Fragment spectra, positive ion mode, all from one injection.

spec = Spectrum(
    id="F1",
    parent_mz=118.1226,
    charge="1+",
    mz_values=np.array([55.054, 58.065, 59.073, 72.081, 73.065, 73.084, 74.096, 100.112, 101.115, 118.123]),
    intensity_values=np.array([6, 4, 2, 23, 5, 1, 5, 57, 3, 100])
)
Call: Fragments: 100.112 C6H14N+, 72.081 C4H10N+. Likely formula C6H15NO ([M+H]+, ion C6H16NO+). tR 9.3 min.
Chance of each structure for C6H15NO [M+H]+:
N,N-Diethylethanolamine, CCN(CC)CCO, p=0.38
3-(ethylamino)butan-2-ol, CCNC(C)C(C)O, p=0.07
not listed, p=0.55

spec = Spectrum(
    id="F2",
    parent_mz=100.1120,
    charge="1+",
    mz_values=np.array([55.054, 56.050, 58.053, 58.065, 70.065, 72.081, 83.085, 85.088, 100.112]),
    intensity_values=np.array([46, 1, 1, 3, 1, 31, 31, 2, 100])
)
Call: Peaks explained: 83.085 C6H11+, 72.081 C4H10N+, 55.054 C4H7+. Ion formula C6H14N+; adduct and structure open. May be an in-source fragment. tR 9.3 min.

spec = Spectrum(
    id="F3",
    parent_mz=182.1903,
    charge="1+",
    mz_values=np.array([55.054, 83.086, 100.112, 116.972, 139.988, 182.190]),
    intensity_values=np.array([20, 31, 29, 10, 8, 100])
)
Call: Peaks explained: 100.112 C6H14N+, 83.086 C6H11+. Ion formula C12H24N+; adduct and structure open. Likely class: Organonitrogen compounds. tR 9.3 min.

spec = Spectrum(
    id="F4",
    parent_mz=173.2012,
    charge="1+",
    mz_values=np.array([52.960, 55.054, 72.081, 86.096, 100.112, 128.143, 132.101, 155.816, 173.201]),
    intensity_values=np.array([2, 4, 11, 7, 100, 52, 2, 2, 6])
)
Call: Likely formula C10H24N2 ([M+H]+, ion C10H25N2+). tR 9.3 min.
Chance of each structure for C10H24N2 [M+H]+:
1-N,1-N,3-N-triethylbutane-1,3-diamine, CCNC(C)CCN(CC)CC, p=0.13
not listed, p=0.87

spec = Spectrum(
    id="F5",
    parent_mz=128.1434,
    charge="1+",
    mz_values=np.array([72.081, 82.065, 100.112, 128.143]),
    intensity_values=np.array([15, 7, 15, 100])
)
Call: Fragment formulas: 100.112 C6H14N+, 72.081 C4H10N+. Ion formula C8H18N+; adduct and structure open. tR 9.3 min.

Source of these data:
Sample origin: Mus musculus
Instrument: Q Exactive
Study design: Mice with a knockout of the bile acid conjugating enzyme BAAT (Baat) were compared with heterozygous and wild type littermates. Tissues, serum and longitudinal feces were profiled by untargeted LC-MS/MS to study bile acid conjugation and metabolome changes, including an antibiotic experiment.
Material: gallbladder
Extract: 70% methanol
Project: BAAT knockout mouse metabolome
